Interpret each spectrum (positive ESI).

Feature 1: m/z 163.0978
54.0337 | 846 "C3H4N+ (C5H7N3 lost)",
79.0540 | 58 "C6H7+ (C2H4N4 lost)",
81.0445 | 629 "C4H5N2+ (C4H6N2 lost)",
81.0697 | 31,
82.0523 | 213,
91.0541 | 47,
93.0697 | 72,
95.0602 | 146 "C5H7N2+ (C3H4N2 lost)",
95.0853 | 32,
97.0758 | 69 "C5H9N2+ (C3H2N2 lost)",
105.0333 | 69,
107.0854 | 98,
121.0759 | 31,
121.1010 | 68,
122.0712 | 999 "C6H8N3+ (C2H3N lost)",
123.0790 | 110 "C6H9N3+•",
135.0804 | 35,
136.0869 | 145 "C7H10N3+ (HCN lost)",
140.0818 | 410,
163.0978 | 534 "C8H11N4+ precursor"
Interpretation: Ion formula C8H11N4+; adduct and structure open. (p = 1.00). RT = 10.7 min

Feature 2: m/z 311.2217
67.0540 | 456 "C5H7+",
69.0696 | 466 "C5H9+",
79.0540 | 278 "C6H7+",
81.0696 | 845 "C6H9+",
83.0852 | 476 "C6H11+",
93.0696 | 634 "C7H9+",
95.0853 | 999 "C7H11+",
97.1009 | 317 "C7H13+",
107.0852 | 427 "C8H11+",
109.1010 | 590 "C8H13+",
111.0439 | 362 "C6H7O2+",
111.0802 | 271 "C7H11O+",
113.0597 | 265 "C6H9O2+ (C12H22O2 lost)",
119.0851 | 265 "C9H11+ (C9H20O4 lost)",
121.1009 | 541 "C9H13+ (C9H18O4 lost)",
123.0801 | 345 "C8H11O+ (C10H20O3 lost)",
123.1167 | 407 "C9H15+ (C9H16O4 lost)",
125.0593 | 369 "C7H9O2+ (C11H22O2 lost)",
125.0959 | 276 "C8H13O+ (C10H18O3 lost)",
131.0856 | 268 "C10H11+ (C8H20O4 lost)",
133.1012 | 355 "C10H13+ (C8H18O4 lost)",
135.0803 | 263 "C9H11O+ (C9H20O3 lost)",
135.1165 | 371 "C10H15+ (C8H16O4 lost)",
183.1169 | 308,
195.1165 | 264 "C15H15+ (C3H16O4 lost)",
213.1272 | 261 "C15H17O+ (C3H14O3 lost)",
223.1477 | 327 "C17H19+ (CH12O4 lost)",
223.2054 | 335 "C15H27O+ (C3H4O3 lost)",
237.1271 | 315,
237.1637 | 412,
251.1434 | 301,
251.1794 | 488,
251.2007 | 317 "C16H27O2+ (C2H4O2 lost)",
265.2159 | 297 "C17H29O2+ (CH2O2 lost)",
279.2321 | 381,
293.2111 | 970 "C18H29O3+ (H2O lost)"
Interpretation: Ion formula C18H31O4+; adduct and structure open. (p = 0.99). RT = 10.7 min

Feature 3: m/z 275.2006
67.0539 | 111 "C5H7+",
69.0696 | 78 "C5H9+",
79.0539 | 93 "C6H7+ (C12H20O2 lost)",
81.0696 | 172 "C6H9+ (C12H18O2 lost)",
83.0851 | 59 "C6H11+ (C12H16O2 lost)",
91.0538 | 110 "C7H7+ (C11H20O2 lost)",
93.0696 | 134 "C7H9+ (C11H18O2 lost)",
95.0852 | 175 "C7H11+ (C11H16O2 lost)",
105.0696 | 147 "C8H9+ (C10H18O2 lost)",
107.0853 | 122 "C8H11+ (C10H16O2 lost)",
109.0646 | 62 "C7H9O+ (C11H18O lost)",
109.1009 | 166 "C8H13+ (C10H14O2 lost)",
119.0852 | 159 "C9H11+ (C9H16O2 lost)",
121.0646 | 72 "C8H9O+ (C10H18O lost)",
121.1009 | 152 "C9H13+ (C9H14O2 lost)",
123.0801 | 63 "C8H11O+ (C10H16O lost)",
123.1165 | 211 "C9H15+ (C9H12O2 lost)",
131.0852 | 112 "C10H11+ (C8H16O2 lost)",
133.1009 | 182 "C10H13+ (C8H14O2 lost)",
135.0801 | 64 "C9H11O+ (C9H16O lost)",
135.1165 | 82 "C10H15+ (C8H12O2 lost)",
145.1009 | 114 "C11H13+ (C7H14O2 lost)",
147.1165 | 127 "C11H15+ (C7H12O2 lost)",
149.0958 | 117 "C10H13O+ (C8H14O lost)",
159.1165 | 146 "C12H15+ (C6H12O2 lost)",
161.1321 | 80 "C12H17+ (C6H10O2 lost)",
163.1114 | 64 "C11H15O+ (C7H12O lost)",
173.1320 | 125 "C13H17+ (C5H10O2 lost)",
187.1480 | 69 "C14H19+ (C4H8O2 lost)",
201.1269 | 63 "C14H17O+ (C4H10O lost)",
201.1635 | 72 "C15H21+ (C3H6O2 lost)",
215.1791 | 89 "C16H23+ (C2H4O2 lost)",
229.1947 | 84 "C17H25+ (CH2O2 lost)",
247.2053 | 293 "C17H27O+ (CO lost)",
257.1894 | 131 "C18H25O+ (H2O lost)",
275.2003 | 999 "C18H27O2+ precursor"
Interpretation: Ion formula C18H27O2+; adduct and structure open. (p = 1.00). RT = 10.7 min

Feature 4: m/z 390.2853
69.0696 | 173 "C5H9+",
81.0697 | 138 "C6H9+",
83.0488 | 86 "C5H7O+",
83.0853 | 183 "C6H11+",
95.0853 | 135 "C7H11+",
97.0646 | 170 "C6H9O+",
97.1009 | 137 "C7H13+",
101.0595 | 198 "C5H9O2+",
107.0854 | 112 "C8H11+",
109.1010 | 117 "C8H13+",
111.0438 | 942 "C6H7O2+",
111.0804 | 121 "C7H11O+",
111.1164 | 81 "C8H15+",
115.0751 | 594 "C6H11O2+",
121.1009 | 180 "C9H13+",
129.0544 | 643 "C6H9O3+",
129.0908 | 503 "C7H13O2+",
139.1115 | 278 "C9H15O+",
143.0701 | 641 "C7H11O3+",
143.1065 | 295 "C8H15O2+",
147.0651 | 205 "C6H11O4+",
161.0807 | 999 "C7H13O4+",
163.1480 | 171 "C12H19+",
171.1378 | 452 "C10H19O2+",
181.1585 | 143 "C12H21O+",
213.1848 | 216 "C13H25O2+ (C7H15NO4 lost)",
235.1691 | 196,
249.1849 | 254,
267.1955 | 88,
281.2112 | 86 "C17H29O3+ (C3H11NO3 lost)",
309.2060 | 164 "C18H29O4+ (C2H11NO2 lost)",
309.2332 | 201,
327.2170 | 130 "C18H31O5+ (C2H9NO lost)",
341.2324 | 217 "C19H33O5+ (CH7NO lost)",
341.2586 | 127,
359.2426 | 355 "C19H35O6+ (CH5N lost)"
Interpretation: Ion C20H40NO6+, likely [M+NH4]+ of C20H36O6; structure open. Likely class: Fatty Acyls. (p = 0.96). RT = 10.7 min

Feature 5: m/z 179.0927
68.0493 | 143 "C4H6N+ (C4H5N3O lost)",
69.0445 | 67 "C3H5N2+ (C5H6N2O lost)",
81.0696 | 32,
95.0602 | 407 "C5H7N2+ (C3H4N2O lost)",
96.0554 | 50 "C4H6N3+ (C4H5NO lost)",
97.0394 | 39,
110.0712 | 76 "C5H8N3+ (C3H3NO lost)",
119.0854 | 39,
120.0555 | 77 "C6H6N3+ (C2H5NO lost)",
137.0822 | 999 "C6H9N4+ (C2H2O lost)",
138.0662 | 33,
161.0822 | 51 "C8H9N4+ (H2O lost)",
179.0928 | 166 "C8H11N4O+ precursor"
Interpretation: Ion formula C8H11N4O+; adduct and structure open. (p = 1.00). RT = 10.7 min

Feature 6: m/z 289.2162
67.0540 | 102 "C5H7+",
69.0696 | 67 "C5H9+",
79.0539 | 86 "C6H7+",
81.0695 | 143 "C6H9+",
83.0851 | 43 "C6H11+",
91.0539 | 138 "C7H7+ (C12H22O2 lost)",
93.0696 | 132 "C7H9+ (C12H20O2 lost)",
95.0852 | 140 "C7H11+ (C12H18O2 lost)",
97.0644 | 38 "C6H9O+ (C13H20O lost)",
105.0696 | 121 "C8H9+ (C11H20O2 lost)",
107.0853 | 94 "C8H11+ (C11H18O2 lost)",
109.0644 | 39 "C7H9O+ (C12H20O lost)",
109.1008 | 76 "C8H13+ (C11H16O2 lost)",
117.0694 | 49 "C9H9+ (C10H20O2 lost)",
119.0852 | 172 "C9H11+ (C10H18O2 lost)",
121.1009 | 133 "C9H13+ (C10H16O2 lost)",
131.0853 | 107 "C10H11+ (C9H18O2 lost)",
133.1009 | 160 "C10H13+ (C9H16O2 lost)",
135.0801 | 58 "C9H11O+ (C10H18O lost)",
135.1165 | 85 "C10H15+ (C9H14O2 lost)",
145.1009 | 91 "C11H13+ (C8H16O2 lost)",
147.1165 | 141 "C11H15+ (C8H14O2 lost)",
149.0958 | 70 "C10H13O+ (C9H16O lost)",
159.1166 | 114 "C12H15+ (C7H14O2 lost)",
161.1321 | 84 "C12H17+ (C7H12O2 lost)",
163.1115 | 62 "C11H15O+ (C8H14O lost)",
171.1166 | 48 "C13H15+ (C6H14O2 lost)",
173.1321 | 73 "C13H17+ (C6H12O2 lost)",
175.1478 | 35 "C13H19+ (C6H10O2 lost)",
177.1269 | 44 "C12H17O+ (C7H12O lost)",
183.1167 | 37,
187.1479 | 47 "C14H19+ (C5H10O2 lost)",
257.1897 | 37 "C18H25O+ (CH4O lost)",
261.2212 | 71 "C18H29O+ (CO lost)",
271.2055 | 126 "C19H27O+ (H2O lost)",
289.2161 | 999 "C19H29O2+ precursor"
Interpretation: Ion formula C19H29O2+; adduct and structure open. (p = 1.00). RT = 10.8 min

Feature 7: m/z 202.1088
54.0337 | 32,
68.0492 | 46 "C4H6N+ (C6H6N4 lost)",
79.0288 | 78 "C4H3N2+ (C6H9N3 lost)",
93.0445 | 137 "C5H5N2+ (C5H7N3 lost)",
96.0441 | 31,
119.0601 | 41 "C7H7N2+ (C3H5N3 lost)",
120.0554 | 303 "C6H6N3+ (C4H6N2 lost)",
121.0632 | 100 "C6H7N3+•",
132.0554 | 45 "C7H6N3+ (C3H6N2 lost)",
134.0710 | 74 "C7H8N3+ (C3H4N2 lost)",
161.0820 | 999 "C8H9N4+ (C2H3N lost)",
162.0897 | 38,
173.0819 | 41 "C9H9N4+ (CH3N lost)",
179.0925 | 293,
202.1084 | 321 "C10H12N5+ precursor"
Interpretation: Ion formula C10H12N5+; adduct and structure open. (p = 0.99). RT = 10.8 min

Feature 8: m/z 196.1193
71.0601 | 189 "C3H7N2+ (C5H7N3O lost)",
72.0441 | 48 "C3H6NO+ (C5H8N4 lost)",
95.0601 | 65 "C5H7N2+ (C3H7N3O lost)",
96.0554 | 64 "C4H6N3+ (C4H8N2O lost)",
113.0819 | 999 "C4H9N4+ (C4H5NO lost)",
137.0820 | 424 "C6H9N4+ (C2H5NO lost)",
154.1087 | 41 "C6H12N5+ (C2H2O lost)",
155.0926 | 486 "C6H11N4O+ (C2H3N lost)",
161.0820 | 107 "C8H9N4+ (H2O + NH3 lost)",
178.1086 | 85 "C8H12N5+ (H2O lost)",
179.0925 | 389 "C8H11N4O+ (NH3 lost)",
196.1192 | 305 "C8H14N5O+ precursor"
Interpretation: Ion formula C8H14N5O+; adduct and structure open. (p = 0.99). RT = 10.8 min

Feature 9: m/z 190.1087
54.0337 | 30,
66.0336 | 40 "C4H4N+ (C5H8N4 lost)",
67.0288 | 455 "C3H3N2+ (C6H9N3 lost)",
80.0491 | 136 "C5H6N+ (C4H6N4 lost)",
81.0444 | 54 "C4H5N2+ (C5H7N3 lost)",
91.0288 | 105 "C5H3N2+ (C4H9N3 lost)",
95.0602 | 30,
107.0601 | 67 "C6H7N2+ (C3H5N3 lost)",
108.0553 | 184 "C5H6N3+ (C4H6N2 lost)",
108.0634 | 45,
108.0679 | 35,
110.0709 | 40 "C5H8N3+ (C4H4N2 lost)",
122.0710 | 83 "C6H8N3+ (C3H4N2 lost)",
124.0867 | 44 "C6H10N3+ (C3H2N2 lost)",
132.0554 | 232 "C7H6N3+ (C2H6N2 lost)",
147.0665 | 38,
148.0867 | 79 "C8H10N3+ (CH2N2 lost)",
149.0231 | 79,
149.0819 | 999 "C7H9N4+ (C2H3N lost)",
150.0898 | 37,
163.0977 | 35,
173.0819 | 232 "C9H9N4+ (NH3 lost)",
190.1083 | 388 "C9H12N5+ precursor"
Interpretation: Ion formula C9H12N5+; adduct and structure open. (p = 0.99). RT = 10.8 min

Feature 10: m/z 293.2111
57.0698 | 113 "C4H9+",
67.0540 | 672 "C5H7+",
69.0696 | 244 "C5H9+",
79.0540 | 130 "C6H7+",
81.0696 | 889 "C6H9+",
83.0488 | 195 "C5H7O+",
83.0852 | 141 "C6H11+",
93.0696 | 231 "C7H9+",
95.0853 | 999 "C7H11+ (C11H18O3 lost)",
97.0645 | 78 "C6H9O+ (C12H20O2 lost)",
97.1008 | 104 "C7H13+ (C11H16O3 lost)",
99.0438 | 81 "C5H7O2+ (C13H22O lost)",
105.0696 | 111 "C8H9+ (C10H20O3 lost)",
107.0852 | 216 "C8H11+ (C10H18O3 lost)",
109.1010 | 521 "C8H13+ (C10H16O3 lost)",
111.0438 | 463 "C6H7O2+ (C12H22O lost)",
119.0853 | 144 "C9H11+ (C9H18O3 lost)",
121.1009 | 313 "C9H13+ (C9H16O3 lost)",
123.0802 | 81 "C8H11O+ (C10H18O2 lost)",
123.1165 | 262 "C9H15+ (C9H14O3 lost)",
125.0595 | 139 "C7H9O2+ (C11H20O lost)",
131.0856 | 71 "C10H11+ (C8H18O3 lost)",
133.1010 | 127 "C10H13+ (C8H16O3 lost)",
135.1166 | 180 "C10H15+ (C8H14O3 lost)",
137.0958 | 72 "C9H13O+ (C9H16O2 lost)",
137.1323 | 81 "C10H17+ (C8H12O3 lost)",
139.0751 | 83 "C8H11O2+ (C10H18O lost)",
145.1010 | 82 "C11H13+ (C7H16O3 lost)",
147.1167 | 111 "C11H15+ (C7H14O3 lost)",
149.1324 | 77 "C11H17+ (C7H12O3 lost)",
161.1324 | 135 "C12H17+ (C6H12O3 lost)",
237.2207 | 92 "C16H29O+ (C2O2 lost)",
261.2215 | 96,
265.2159 | 79 "C17H29O2+ (CO lost)",
275.2000 | 94 "C18H27O2+ (H2O lost)",
293.2106 | 499 "C18H29O3+ precursor"
Interpretation: Ion formula C18H29O3+; adduct and structure open. (p = 1.00). RT = 10.8 min

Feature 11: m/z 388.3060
67.0539 | 188 "C5H7+",
69.0696 | 109 "C5H9+",
81.0695 | 393 "C6H9+",
83.0851 | 151 "C6H11+",
89.0594 | 93,
93.0695 | 93 "C7H9+",
95.0852 | 474 "C7H11+",
97.1008 | 185 "C7H13+",
107.0853 | 95 "C8H11+",
109.1009 | 269 "C8H13+",
111.0436 | 76 "C6H7O2+",
121.1009 | 171 "C9H13+",
123.1165 | 214 "C9H15+",
125.0958 | 99 "C8H13O+",
133.1009 | 122 "C10H13+",
135.1167 | 133 "C10H15+",
137.1322 | 159 "C10H17+",
147.1166 | 128 "C11H15+",
149.1321 | 121 "C11H17+",
161.1322 | 141 "C12H17+",
163.1478 | 92 "C12H19+",
165.1272 | 140 "C11H17O+",
179.1426 | 155 "C12H19O+",
237.2211 | 98 "C16H29O+ (C5H13NO4 lost)",
243.2104 | 196 "C18H27+ (C3H15NO5 lost)",
251.2004 | 102,
261.2209 | 446 "C18H29O+ (C3H13NO4 lost)",
263.2368 | 121 "C18H31O+ (C3H11NO4 lost)",
271.2054 | 93 "C19H27O+ (C2H15NO4 lost)",
279.2315 | 309 "C18H31O2+ (C3H11NO3 lost)",
289.2159 | 432 "C19H29O2+ (C2H13NO3 lost)",
293.2472 | 999 "C19H33O2+ (C2H9NO3 lost)",
307.2264 | 530 "C19H31O3+ (C2H11NO2 lost)",
321.2417 | 94 "C20H33O3+ (CH9NO2 lost)",
325.2371 | 415 "C19H33O4+ (C2H9NO lost)",
339.2528 | 394 "C20H35O4+ (CH7NO lost)"
Interpretation: Ion formula C21H42NO5+; adduct and structure open. (p = 1.00). RT = 10.8 min

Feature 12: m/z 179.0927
68.0493 | 143 "C4H6N+ (C4H5N3O lost)",
69.0445 | 63 "C3H5N2+ (C5H6N2O lost)",
81.0445 | 31,
95.0601 | 385 "C5H7N2+ (C3H4N2O lost)",
96.0554 | 61 "C4H6N3+ (C4H5NO lost)",
97.0394 | 35,
110.0712 | 79 "C5H8N3+ (C3H3NO lost)",
120.0555 | 76 "C6H6N3+ (C2H5NO lost)",
137.0821 | 999 "C6H9N4+ (C2H2O lost)",
138.0660 | 31,
161.0822 | 62 "C8H9N4+ (H2O lost)",
179.0927 | 172 "C8H11N4O+ precursor"
Interpretation: Ion formula C8H11N4O+; adduct and structure open. (p = 1.00). RT = 10.9 min

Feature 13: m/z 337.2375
67.0540 | 163 "C5H7+",
69.0696 | 130 "C5H9+",
79.0540 | 80 "C6H7+",
81.0696 | 282 "C6H9+",
83.0852 | 126 "C6H11+",
85.0646 | 57 "C5H9O+",
93.0696 | 151 "C7H9+",
95.0852 | 265 "C7H11+",
97.1008 | 96,
107.0852 | 150 "C8H11+",
109.1009 | 167 "C8H13+",
111.0803 | 59,
119.0852 | 99 "C9H11+",
121.1009 | 243 "C9H13+",
123.0802 | 75 "C8H11O+",
123.1166 | 86,
133.1009 | 92 "C10H13+",
135.1167 | 176 "C10H15+",
137.0592 | 48 "C8H9O2+",
147.1166 | 74 "C11H15+ (C9H18O4 lost)",
149.1323 | 124 "C11H17+ (C9H16O4 lost)",
151.1113 | 57 "C10H15O+ (C10H18O3 lost)",
161.1323 | 81 "C12H17+ (C8H16O4 lost)",
163.1480 | 61,
165.1275 | 48,
189.1635 | 47 "C14H21+ (C6H12O4 lost)",
193.1217 | 65 "C12H17O2+ (C8H16O2 lost)",
221.1534 | 999 "C14H21O2+ (C6H12O2 lost)",
263.1431 | 48,
277.2160 | 66 "C18H29O2+ (C2H4O2 lost)",
277.2527 | 62,
287.2368 | 105,
305.2112 | 221,
305.2475 | 620,
319.2631 | 109,
337.2371 | 137 "C20H33O4+ precursor"
Interpretation: Level 3: related to the [M+H]+ ion of 3,7,11,15-tetramethylhexadeca-1,6,10,14-tetraene-3,5,9-triol, C=CC(C)(O)CC(O)C=C(C)CC(O)C=C(C)CCC=C(C)C, with +O -H2 (+13.9793 Da). Ion C20H33O4+, neutral C20H32O4. The formula is firmer than the structure. RT = 10.9 min

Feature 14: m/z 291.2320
57.0697 | 82 "C4H9+",
67.0539 | 131 "C5H7+",
69.0696 | 128 "C5H9+",
79.0539 | 97 "C6H7+",
81.0695 | 252 "C6H9+",
83.0851 | 79 "C6H11+",
91.0539 | 84 "C7H7+",
93.0695 | 274 "C7H9+ (C12H22O2 lost)",
95.0852 | 232 "C7H11+ (C12H20O2 lost)",
105.0695 | 106 "C8H9+ (C11H22O2 lost)",
107.0852 | 215 "C8H11+ (C11H20O2 lost)",
109.0646 | 69 "C7H9O+ (C12H22O lost)",
109.1008 | 261 "C8H13+ (C11H18O2 lost)",
119.0851 | 134 "C9H11+ (C10H20O2 lost)",
121.1008 | 246 "C9H13+ (C10H18O2 lost)",
123.0801 | 73 "C8H11O+ (C11H20O lost)",
123.1164 | 114 "C9H15+ (C10H16O2 lost)",
133.1009 | 204 "C10H13+ (C9H18O2 lost)",
135.1165 | 191 "C10H15+ (C9H16O2 lost)",
137.0958 | 79 "C9H13O+ (C10H18O lost)",
145.1007 | 77 "C11H13+ (C8H18O2 lost)",
147.1164 | 115 "C11H15+ (C8H16O2 lost)",
149.1322 | 150 "C11H17+ (C8H14O2 lost)",
151.1113 | 96 "C10H15O+ (C9H16O lost)",
157.1008 | 63 "C12H13+ (C7H18O2 lost)",
163.1477 | 84 "C12H19+ (C7H12O2 lost)",
165.0907 | 74 "C10H13O2+ (C9H18 lost)",
165.1270 | 109 "C11H17O+ (C8H14O lost)",
171.1163 | 96,
175.1479 | 69 "C13H19+ (C6H12O2 lost)",
179.1427 | 107 "C12H19O+ (C7H12O lost)",
231.1374 | 70,
245.2257 | 77 "C18H29+ (CH2O2 lost)",
263.2365 | 305 "C18H31O+ (CO lost)",
273.2210 | 90 "C19H29O+ (H2O lost)",
291.2314 | 999 "C19H31O2+ precursor"
Interpretation: Ion formula C19H31O2+; adduct and structure open. Likely class: Fatty Acyls. (p = 1.00). RT = 10.9 min

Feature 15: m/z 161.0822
52.0181 | 64 "C3H2N+ (C5H7N3 lost)",
54.0337 | 65 "C3H4N+ (C5H5N3 lost)",
66.0336 | 64 "C4H4N+ (C4H5N3 lost)",
67.0289 | 84 "C3H3N2+ (C5H6N2 lost)",
68.0492 | 109 "C4H6N+ (C4H3N3 lost)",
69.0445 | 26,
79.0288 | 302 "C4H3N2+ (C4H6N2 lost)",
79.0539 | 26,
81.0445 | 51 "C4H5N2+ (C4H4N2 lost)",
91.0540 | 62,
92.0493 | 30,
93.0445 | 303 "C5H5N2+ (C3H4N2 lost)",
94.0523 | 37,
95.0601 | 45 "C5H7N2+ (C3H2N2 lost)",
96.0442 | 64,
105.0697 | 157,
107.0602 | 57 "C6H7N2+ (C2H2N2 lost)",
119.0602 | 60 "C7H7N2+ (CH2N2 lost)",
119.0853 | 92,
120.0554 | 791 "C6H6N3+ (C2H3N lost)",
121.0633 | 700 "C6H7N3+•",
122.0710 | 24,
133.0646 | 25,
133.1011 | 101,
134.0712 | 173 "C7H8N3+ (HCN lost)",
138.0661 | 99,
146.0718 | 28,
161.0821 | 999 "C8H9N4+ precursor"
Interpretation: Ion formula C8H9N4+; adduct and structure open. (p = 1.00). RT = 10.9 min

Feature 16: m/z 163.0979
54.0337 | 770 "C3H4N+ (C5H7N3 lost)",
68.0493 | 32,
81.0445 | 568 "C4H5N2+ (C4H6N2 lost)",
82.0523 | 221,
95.0601 | 127 "C5H7N2+ (C3H4N2 lost)",
97.0758 | 93 "C5H9N2+ (C3H2N2 lost)",
122.0711 | 999 "C6H8N3+ (C2H3N lost)",
123.0790 | 106 "C6H9N3+•",
136.0868 | 162 "C7H10N3+ (HCN lost)",
140.0817 | 390,
163.0978 | 556 "C8H11N4+ precursor"
Interpretation: Ion formula C8H11N4+; adduct and structure open. (p = 1.00). RT = 10.9 min

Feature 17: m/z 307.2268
67.0540 | 322 "C5H7+",
69.0696 | 380 "C5H9+",
71.0852 | 124 "C5H11+",
79.0539 | 246 "C6H7+",
81.0332 | 271 "C5H5O+",
81.0695 | 369 "C6H9+",
83.0488 | 114 "C5H7O+",
83.0852 | 221 "C6H11+",
85.0644 | 122,
91.0540 | 86 "C7H7+",
93.0696 | 350 "C7H9+",
95.0489 | 254 "C6H7O+",
95.0853 | 321 "C7H11+",
97.1009 | 185 "C7H13+",
105.0696 | 173 "C8H9+",
107.0852 | 282 "C8H11+",
109.0646 | 112 "C7H9O+ (C12H22O2 lost)",
109.1009 | 330 "C8H13+ (C11H18O3 lost)",
111.0801 | 86 "C7H11O+ (C12H20O2 lost)",
119.0852 | 146 "C9H11+ (C10H20O3 lost)",
121.1010 | 172 "C9H13+ (C10H18O3 lost)",
123.1166 | 126 "C9H15+ (C10H16O3 lost)",
125.0959 | 139 "C8H13O+ (C11H18O2 lost)",
133.1009 | 250 "C10H13+ (C9H18O3 lost)",
135.1165 | 154 "C10H15+ (C9H16O3 lost)",
147.1165 | 188 "C11H15+ (C8H16O3 lost)",
149.1321 | 149 "C11H17+ (C8H14O3 lost)",
151.1114 | 352 "C10H15O+ (C9H16O2 lost)",
161.1322 | 213 "C12H17+ (C7H14O3 lost)",
163.1479 | 92,
165.1271 | 104 "C11H17O+ (C8H14O2 lost)",
185.1320 | 83,
241.1946 | 82,
249.2208 | 108 "C17H29O+ (C2H2O2 lost)",
259.2056 | 94 "C18H27O+ (CH4O2 lost)",
277.2161 | 999 "C18H29O2+ (CH2O lost)"
Interpretation: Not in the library, but it fragments like FA 18:3;O offset by +12.0000 = +C. That gives C19H30O3 ([M+H]+). The link is tentative. RT = 10.9 min

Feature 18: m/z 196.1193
71.0601 | 219 "C3H7N2+ (C5H7N3O lost)",
72.0441 | 55 "C3H6NO+ (C5H8N4 lost)",
95.0601 | 55 "C5H7N2+ (C3H7N3O lost)",
96.0554 | 68 "C4H6N3+ (C4H8N2O lost)",
113.0819 | 999 "C4H9N4+ (C4H5NO lost)",
137.0820 | 467 "C6H9N4+ (C2H5NO lost)",
154.1086 | 61 "C6H12N5+ (C2H2O lost)",
155.0926 | 456 "C6H11N4O+ (C2H3N lost)",
161.0820 | 150 "C8H9N4+ (H2O + NH3 lost)",
178.1086 | 90 "C8H12N5+ (H2O lost)",
179.0925 | 354 "C8H11N4O+ (NH3 lost)",
196.1192 | 256 "C8H14N5O+ precursor"
Interpretation: Ion formula C8H14N5O+; adduct and structure open. (p = 0.99). RT = 10.9 min

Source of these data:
MS platform: Orbitrap Fusion Lumos
Preparation in this study: Solid-phase extracted (PPL) marine DOM and algal extracts, reversed-phase LC-MS/MS in positive mode on Orbitrap Fusion Lumos.
Method: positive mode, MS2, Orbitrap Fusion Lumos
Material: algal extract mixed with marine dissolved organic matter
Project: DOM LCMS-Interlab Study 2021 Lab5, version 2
